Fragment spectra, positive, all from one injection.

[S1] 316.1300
316.1277,100 = C16H18N3O4+ precursor
154.0744,50
298.1193,28 = C16H16N3O3+ (H2O lost)
282.1289,14
195.0811,12 = C14H11O+ (C2H7N3O3 lost)
288.1426,10
299.1285,7
252.1230,6
202.1118,5
270.1245,5 = C15H16N3O2+ (CH2O2 lost)
What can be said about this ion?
Ion C16H18N3O4+, likely [M+H]+ of C16H17N3O4; structure open. Elutes at 13.9 min.
Chance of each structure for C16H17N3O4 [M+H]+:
Asperochramide D, O=C1NC(CC2(O)C(=O)Nc3ccccc32)C(=O)N2CCCC12: 0.11
not listed: 0.89

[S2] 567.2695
284.1397,100 = C16H18N3O2+
130.0662,15 = C9H8N+
132.0815,3
170.0638,3
567.2651,2
283.1287,2
413.1896,2
Best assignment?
Ion formula C32H35N6O4+; adduct and structure open. Elutes at 13.9 min.

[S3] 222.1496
222.1506,100 = C13H20NO2+ precursor
120.0811,51 = C8H10N+ (C5H10O2 lost)
166.0878,17 = C9H12NO2+ (C4H8 lost)
204.1049,10
187.1202,6
194.1592,6
204.0060,5
158.9717,4
176.1512,4
158.0090,3
What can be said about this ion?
Ion formula C13H20NO2+; adduct and structure open. Elutes at 14.0 min.

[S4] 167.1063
167.1089,100 = C10H15O2+ precursor
107.0862,48 = C8H11+ (C2H4O2 lost)
121.1028,25 = C9H13+ (CH2O2 lost)
149.0993,25
93.0695,8 = C7H9+ (C3H6O2 lost)
139.0733,7
139.1113,7 = C9H15O+ (CO lost)
131.0785,3
121.0640,3 = C8H9O+ (C2H6O lost)
121.0768,3
What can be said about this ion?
Ion C10H15O2+, likely [M+H]+ of C10H14O2; structure open. Elutes at 14.1 min.

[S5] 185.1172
167.1063,100 = C10H15O2+ (H2O lost)
185.1170,56 = C10H17O3+ precursor
139.1118,42 = C9H15O+ (CH2O2 lost)
121.1032,21 = C9H13+ (CH2O2 + H2O lost)
143.9591,20
107.0862,16 = C8H11+ (C2H6O3 lost)
149.0966,14 = C10H13O+ (2 H2O lost)
115.9683,6
114.9596,5
167.1384,5
Which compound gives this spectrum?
Ion C10H17O3+, likely [M+H]+ of C10H16O3; structure open. Elutes at 14.1 min.

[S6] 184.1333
156.1380,100 = C9H18NO+ (CO lost)
86.0978,80 = C5H12N+ (C5H6O2 lost)
184.1352,69 = C10H18NO2+ precursor
142.9553,25
167.1781,15
106.0347,12
142.9982,10
97.1025,9 = C7H13+ (C3H5NO2 lost)
167.1901,7
142.9361,7
Best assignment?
Ion formula C10H18NO2+; adduct and structure open. Elutes at 14.2 min.
Chance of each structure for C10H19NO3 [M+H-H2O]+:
C4:0 N-Acyl Leucine, CCCC(=O)NC(CC(C)C)C(=O)O: 0.07
N-butyryl-isoleucine, CCCC(=O)NC(C(=O)O)C(C)CC: 0.04
not listed: 0.89

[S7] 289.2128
289.2136,100 = C14H29N2O4+ precursor
187.1447,72 = C9H19N2O2+ (C5H10O2 lost)
188.1666,64 = C10H22NO2+ (C4H7NO2 lost)
215.1395,22 = C10H19N2O3+ (C4H10O lost)
271.2068,15
202.1062,10 = C9H16NO4+ (C5H13N lost)
271.1383,9
197.1260,8
86.0996,8
271.1598,7
Best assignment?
Ion C14H29N2O4+, likely [M+H]+ of C14H28N2O4; structure open. Elutes at 14.2 min.

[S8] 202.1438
132.1034,100 = C6H14NO2+ (C4H6O lost)
202.1473,46
156.1404,38 = C9H18NO+ (CH2O2 lost)
86.0989,30
184.1358,14
71.0521,4
What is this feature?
Ion formula C10H20NO3+; adduct and structure open. Elutes at 14.2 min.

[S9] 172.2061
172.2066,100 = C11H26N+ precursor
85.1020,75 = C6H13+ (C5H13N lost)
155.1806,56 = C11H23+ (NH3 lost)
57.0737,48
99.1183,34 = C7H15+ (C4H11N lost)
71.0891,25
125.9918,14
155.1103,13
141.9576,10
84.9614,10
Best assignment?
Ion formula C11H26N+; adduct and structure open. Elutes at 14.3 min.

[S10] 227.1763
227.1752,100 = C12H23N2O2+ precursor
199.1810,22 = C11H23N2O+ (CO lost)
182.1545,15 = C11H20NO+ (CH3NO lost)
154.1595,9 = C10H20N+ (C2H3NO2 lost)
86.0980,7 = C5H12N+ (C7H11NO2 lost)
114.0925,1
Best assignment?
Ion C12H23N2O2+, likely [M+H]+ of C12H22N2O2; structure open. Likely class: Carboxylic acids and derivatives. Elutes at 14.3 min.
Chance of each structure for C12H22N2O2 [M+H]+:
Cyclo(L-leucyl-leucyl), CC(C)CC1NC(=O)C(CC(C)C)NC1=O: 0.28
Cyclo-(Leu-Ile), CCC(C)C1N=C(O)C(CC(C)C)N=C1O: 0.14
cyclo(L-isoleucyl-isoleucyl), CCC(C)C1NC(=O)C(C(C)CC)NC1=O: 0.07
not listed: 0.51

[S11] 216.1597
198.1491,100 = C11H20NO2+ (H2O lost)
180.1388,29 = C11H18NO+ (2 H2O lost)
216.1626,10 = C11H22NO3+ precursor
152.1446,6 = C10H18N+ (CH2O2 + H2O lost)
153.1292,5 = C10H17O+ (CH5NO2 lost)
135.1165,5 = C10H15+ (CH7NO3 lost)
170.1543,4
181.1260,2
163.1139,2
170.0641,2
Identity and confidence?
Ion C11H22NO3+, likely [M+H]+ of C11H21NO3; structure open. Elutes at 14.4 min.
Chance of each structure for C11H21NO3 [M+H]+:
11-amino-11-oxoundecanoic acid, NC(=O)CCCCCCCCCC(=O)O (in silico): 0.19
11-amino-2-oxoundecanoic acid, NCCCCCCCCCC(=O)C(=O)O: 0.03
not listed: 0.78

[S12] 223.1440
223.1453,100 = C12H19N2O2+ precursor
195.1483,60 = C11H19N2O+ (CO lost)
207.0335,30
167.1550,6 = C10H19N2+ (C2O2 lost)
149.0256,5
177.1010,5
177.1328,3
177.0613,3
177.0712,2
139.0433,2
What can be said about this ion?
Ion formula C12H19N2O2+; adduct and structure open. Elutes at 14.5 min.

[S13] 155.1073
155.1072,100 = C9H15O2+ precursor
109.1029,77 = C8H13+ (CH2O2 lost)
67.0570,41
137.0970,17 = C9H13O+ (H2O lost)
119.0894,16
111.0840,13
95.0869,12 = C7H11+ (C2H4O2 lost)
83.0862,6 = C6H11+ (C3H4O2 lost)
81.0735,6
71.0484,6 = C4H7O+ (C5H8O lost)
Best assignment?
Ion C9H15O2+, likely [M+H]+ of C9H14O2; structure open. Elutes at 14.6 min.

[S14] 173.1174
155.1068,100 = C9H15O2+ (H2O lost)
109.1009,25 = C8H13+ (CH2O2 + H2O lost)
67.0565,7
128.9501,6
137.0967,5 = C9H13O+ (2 H2O lost)
157.0742,3
155.0668,3
81.0702,3
127.0247,3
145.0999,3
Identity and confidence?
Ion C9H17O3+, likely [M+H]+ of C9H16O3; structure open. Elutes at 14.6 min.
Chance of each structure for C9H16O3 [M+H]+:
FA 9:1+1O, O=CCCCCCCCC(=O)O: 0.13
4-oxononanoic acid, CCCCCC(=O)CCC(=O)O: 0.09
not listed: 0.78

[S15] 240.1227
194.1189,100 = C11H16NO2+ (CH2O2 lost)
138.0550,20 = C7H8NO2+ (C5H10O2 lost)
222.1040,8
148.1146,6
222.1152,5 = C12H16NO3+ (H2O lost)
82.0675,5
110.0613,3
198.9665,3
176.1118,2
What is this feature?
Ion C12H18NO4+, likely [M+H]+ of C12H17NO4; structure open. Elutes at 14.7 min.

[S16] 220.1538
185.1191,100 = C10H17O3+ (H2O + NH3 lost)
203.1299,28 = C10H19O4+ (NH3 lost)
139.1172,5
205.1552,5
160.0783,4
205.1662,3
161.9572,2
Identity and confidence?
Ion formula C10H22NO4+; adduct and structure open. Elutes at 14.8 min.
Chance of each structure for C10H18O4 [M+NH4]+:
Sebacic acid, O=C(O)CCCCCCCCC(=O)O: 0.15
not listed: 0.85

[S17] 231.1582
213.1495,100 = C12H21O3+ (H2O lost)
139.1111,20 = C9H15O+ (C3H8O3 lost)
121.0997,14
231.1614,13 = C12H23O4+ precursor
185.1226,9
149.0967,8 = C10H13O+ (C2H10O3 lost)
185.1545,7 = C11H21O2+ (CH2O2 lost)
167.1037,7
171.1116,3
169.1325,3
Identity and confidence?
Ion C12H23O4+, likely [M+H]+ of C12H22O4; structure open. Elutes at 14.8 min.
Chance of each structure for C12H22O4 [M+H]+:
10-ethoxy-10-oxodecanoic acid, CCOC(=O)CCCCCCCCC(=O)O: 0.18
not listed: 0.82

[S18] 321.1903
215.1282,100 = C11H19O4+ (C4H10O3 lost)
303.1831,58 = C15H27O6+ (H2O lost)
259.1577,7
262.1676,7
217.0500,2
What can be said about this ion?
Ion C15H29O7+, likely [M+H]+ of C15H28O7; structure open. Elutes at 14.8 min.
Chance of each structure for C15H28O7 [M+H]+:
O=C(O)CCCCCCCC(=O)OCCOCCOCCO (in silico): 0.20
O=C(CCCCCCCC(=O)OCCOCCO)OCCO (in silico): 0.03
not listed: 0.77

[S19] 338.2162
303.1819,100 = C15H27O6+ (H2O + NH3 lost)
215.1292,95
321.1939,13 = C15H29O7+ (NH3 lost)
259.1550,6 = C13H23O5+ (C2H9NO2 lost)
202.1065,4
281.0470,2
Identity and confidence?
Ion C15H32NO7+, likely [M+NH4]+ of C15H28O7; structure open. Elutes at 14.8 min.
Chance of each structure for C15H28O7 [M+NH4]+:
O=C(O)CCCCCCCC(=O)OCCOCCOCCO (in silico): 0.20
O=C(CCCCCCCC(=O)OCCOCCO)OCCO (in silico): 0.03
not listed: 0.77

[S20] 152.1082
124.1131,100 = C8H14N+ (CO lost)
152.1064,72 = C9H14NO+ precursor
111.0432,16
107.0854,13 = C8H11+ (CH3NO lost)
79.0551,12 = C6H7+ (C3H7NO lost)
82.0655,9 = C5H8N+ (C4H6O lost)
134.1041,6
111.1147,4
110.0628,4
107.0944,4
What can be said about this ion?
Ion formula C9H14NO+; adduct and structure open. Elutes at 14.9 min.

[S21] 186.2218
186.2227,100 = C12H28N+ precursor
169.1956,97 = C12H25+ (NH3 lost)
71.0881,72
85.1025,71 = C6H13+ (C6H15N lost)
113.1328,63 = C8H17+ (C4H11N lost)
57.0722,50
99.1186,50 = C7H15+ (C5H13N lost)
133.1060,8
144.9554,7
151.1125,6
Best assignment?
Ion formula C12H28N+; adduct and structure open. Elutes at 15.0 min.

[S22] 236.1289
166.0866,100 = C9H12NO2+ (C4H6O lost)
120.0807,38 = C8H10N+ (C5H8O3 lost)
190.1235,11 = C12H16NO+ (CH2O2 lost)
218.1179,4
What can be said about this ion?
Ion formula probably C13H18NO3+. Elutes at 15.1 min.

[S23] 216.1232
170.1178,100 = C9H16NO2+ (CH2O2 lost)
132.1018,37 = C6H14NO2+ (C4H4O2 lost)
216.1216,20 = C10H18NO4+ precursor
170.1541,13
86.0970,12 = C5H12N+ (C5H6O4 lost)
72.0818,9 = C4H10N+ (C6H8O4 lost)
198.1478,8
118.0856,6 = C5H12NO2+ (C5H6O2 lost)
85.0666,5 = C5H9O+ (C5H9NO3 lost)
57.0738,5
Identity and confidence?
Ion C10H18NO4+, likely [M+H]+ of C10H17NO4; structure open. Elutes at 15.1 min.

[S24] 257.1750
221.1529,100 = C14H21O2+ (2 H2O lost)
239.1660,62 = C14H23O3+ (H2O lost)
193.1583,41 = C13H21O+ (CH2O2 + H2O lost)
229.1045,30
239.1255,10
183.1013,7 = C10H15O3+ (C4H10O lost)
145.1207,7
221.1192,6
211.1048,6
175.1483,5 = C13H19+ (CH6O4 lost)
Identity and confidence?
Ion C14H25O4+, likely [M+H]+ of C14H24O4; structure open. Elutes at 15.2 min.

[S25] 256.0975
228.1015,100 = C14H14NO2+ (CO lost)
238.1817,22
182.0951,20
210.0924,19 = C14H12NO+ (CH2O2 lost)
239.1572,6
165.0706,4 = C13H9+ (C2H5NO3 lost)
238.1590,3
221.1100,3
238.1279,3
Best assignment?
Ion C15H14NO3+, likely [M+H]+ of C15H13NO3; structure open. Elutes at 15.2 min.

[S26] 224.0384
206.0262,100 = C10H8NO2S+ (H2O lost)
208.0314,34
182.9625,29
164.0163,20 = C8H6NOS+ (C2H4O2 lost)
137.9637,10
141.9359,7
138.9713,6
201.0592,5
183.0523,5
183.0006,5
Which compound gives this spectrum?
Ion C10H10NO3S+, likely [M+H]+ of C10H9NO3S; structure open. Elutes at 15.2 min.
Chance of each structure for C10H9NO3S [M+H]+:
O=C(O)CCn1c(=O)sc2ccccc21: 0.45
2-(3-oxo-4H-1,4-benzothiazin-2-yl)acetic acid, O=C(O)CC1Sc2ccccc2NC1=O: 0.17
3-(2-Thioxo-benzooxazol-3-yl)-propionic acid, O=C(O)CCn1c(=S)oc2ccccc21: 0.05
3-(3-oxo-2,1-benzothiazol-1-yl)propanoic acid, O=C(O)CCn1sc(=O)c2ccccc21: 0.03
not listed: 0.30

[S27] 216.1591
132.1036,100 = C6H14NO2+ (C5H8O lost)
216.1621,35 = C11H22NO3+ precursor
86.0989,21
170.1554,16 = C10H20NO+ (CH2O2 lost)
198.1524,10
170.1198,7 = C9H16NO2+ (C2H6O lost)
85.0661,5 = C5H9O+ (C6H13NO2 lost)
57.0734,3
Best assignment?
Ion C11H22NO3+, likely [M+H]+ of C11H21NO3; structure open. Elutes at 15.3 min.
Chance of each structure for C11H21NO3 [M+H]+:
4-methyl-2-(3-methylbutanoylamino)pentanoic acid, CC(C)CC(=O)NC(CC(C)C)C(=O)O (in silico): 0.05
4-methyl-2-(2-methylbutanoylamino)pentanoic acid, CCC(C)C(=O)NC(CC(C)C)C(=O)O: 0.05
not listed: 0.90

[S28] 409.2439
215.1288,100 = C11H19O4+ (C8H18O5 lost)
259.1559,12 = C13H23O5+ (C6H14O4 lost)
391.2309,12 = C19H35O8+ (H2O lost)
303.1862,11
303.1694,4
391.2494,4
89.0599,3
133.0872,2
Best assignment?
Ion C19H37O9+, likely [M+H]+ of C19H36O9; structure open. Elutes at 15.3 min.
Chance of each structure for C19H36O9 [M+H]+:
O=C(O)CCCCCCCC(=O)OCCOCCOCCOCCOCCO (in silico): 0.20
not listed: 0.80

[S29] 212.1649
212.1637,100 = C12H22NO2+ precursor
194.1556,53 = C12H20NO+ (H2O lost)
166.1582,22 = C11H20N+ (CH2O2 lost)
149.1331,13 = C11H17+ (CH5NO2 lost)
184.1750,8
167.1427,7 = C11H19O+ (CH3NO lost)
177.1323,4
195.1400,3 = C12H19O2+ (NH3 lost)
159.1206,2
83.0863,1
Identity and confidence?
Ion formula C12H22NO2+; adduct and structure open. Elutes at 15.4 min.

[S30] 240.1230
182.1171,100 = C10H16NO2+ (C2H2O2 lost)
240.1210,40
194.1186,37 = C11H16NO2+ (CH2O2 lost)
136.1115,13 = C9H14N+ (C3H4O4 lost)
222.0907,8
222.1503,6
222.1123,6 = C12H16NO3+ (H2O lost)
148.1175,5
194.0323,5
169.0753,5
Best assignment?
Ion C12H18NO4+, likely [M+H]+ of C12H17NO4; structure open. Elutes at 15.4 min.

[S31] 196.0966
168.1033,100 = C9H14NO2+ (CO lost)
150.0924,96 = C9H12NO+ (CH2O2 lost)
196.0994,49 = C10H14NO3+ precursor
122.1011,26
132.0818,23 = C9H10N+ (CH2O2 + H2O lost)
178.0870,11 = C10H12NO2+ (H2O lost)
136.1224,6
154.9793,2
Identity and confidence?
Ion C10H14NO3+, likely [M+H]+ of C10H13NO3; structure open. Elutes at 15.4 min.

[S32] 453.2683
215.1299,100 = C11H19O4+
259.1515,18
303.1866,18
435.2649,12 = C21H39O9+ (H2O lost)
347.2134,6
435.2390,5
391.2192,4
Which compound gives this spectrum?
Ion formula C21H41O10+; adduct and structure open. Another ion of the same compound would help confirm this. Elutes at 15.5 min.

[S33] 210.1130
182.1171,100 = C10H16NO2+ (CO lost)
164.1062,82 = C10H14NO+ (CH2O2 lost)
210.1142,51 = C11H16NO3+ precursor
136.0768,14 = C8H10NO+ (C3H6O2 lost)
96.0786,5
150.0874,4
193.1177,3
150.0959,3
146.9762,2
140.0688,2
Best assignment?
Ion formula C11H16NO3+; adduct and structure open. Elutes at 15.5 min.

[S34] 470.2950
215.1286,100 = C11H19O4+
435.2583,52 = C21H39O9+ (H2O + NH3 lost)
303.1804,26
259.1548,20
347.2069,14
453.2594,9
240.1144,8
212.1123,4 = C7H18NO6+
435.2306,4
391.2212,4
Which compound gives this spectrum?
Ion C21H44NO10+, likely [M+NH4]+ of C21H40O10; structure open. Elutes at 15.5 min.
Chance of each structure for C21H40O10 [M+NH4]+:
O=C(O)CCCCCCCC(=O)OCCOCCOCCOCCOCCOCCO (in silico): 0.21
not listed: 0.79

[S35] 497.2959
215.1278,100 = C11H19O4+
303.1817,21 = C15H27O6+ (C8H18O5 lost)
479.2854,21 = C23H43O10+ (H2O lost)
259.1529,20 = C13H23O5+
347.2178,7
347.1990,6
435.2467,5
133.0888,5
461.2478,3
443.8161,3
What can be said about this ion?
Ion C23H45O11+, likely [M+H]+ of C23H44O11; structure open. Elutes at 15.6 min.
Chance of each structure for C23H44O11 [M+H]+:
O=C(O)CCCCCCCC(=O)OCCOCCOCCOCCOCCOCCOCCO (in silico): 0.17
not listed: 0.83

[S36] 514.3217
215.1277,100 = C11H19O4+
479.2877,68 = C23H43O10+ (H2O + NH3 lost)
303.1880,27
259.1511,22 = C20H19+
497.2961,14 = C23H45O11+ (NH3 lost)
347.2033,13
391.2264,12
514.3224,10 = C23H48NO11+ precursor
435.2557,9
327.2079,7
Best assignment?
Ion formula C23H48NO11+; adduct and structure open. Another ion of the same compound would help confirm this. Elutes at 15.6 min.

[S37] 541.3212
215.1286,100 = C11H19O4+
303.1822,30 = C15H27O6+
259.1574,25 = C13H23O5+
541.3184,11 = C25H49O12+ precursor
523.3145,10 = C25H47O11+ (H2O lost)
391.2330,8 = C19H35O8+ (C6H14O4 lost)
347.2007,7
435.2679,5
327.2004,4 = C14H31O8+
177.1122,4 = C8H17O4+
Annotation?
Ion C25H49O12+, likely [M+H]+ of C25H48O12; structure open. Elutes at 15.8 min.
Chance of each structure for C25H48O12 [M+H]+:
O=C(O)CCCCCCCC(=O)OCCOCCOCCOCCOCCOCCOCCOCCO (in silico): 0.19
not listed: 0.81

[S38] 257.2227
240.1964,100 = C14H26NO2+ (NH3 lost)
257.2262,37 = C14H29N2O2+ precursor
222.1861,29 = C14H24NO+ (H2O + NH3 lost)
194.1877,6
212.1977,5
211.0657,3
What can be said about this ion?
Ion formula C14H29N2O2+; adduct and structure open. Elutes at 15.8 min.
Chance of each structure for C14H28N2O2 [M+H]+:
tetradecanediamide, NC(=O)CCCCCCCCCCCCC(N)=O: 0.24
not listed: 0.76

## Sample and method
MS platform: TripleTOF 5600
Preparation in this study: Cell-free supernatant lyophilized, extracted with cold acetone, resuspended in water:acetonitrile 95:5. Phenyl-Hexyl nanoLC, TripleTOF 5600+ ESI positive, data-dependent acquisition.
Method: TripleTOF 5600+ positive, Phenyl-Hexyl nanoLC
Run type: pooled QC
Data set: Untargeted Metabolomics of cell-free extracts from Aspergillus sydowii grown under low- and high-salt conditions
Keywords: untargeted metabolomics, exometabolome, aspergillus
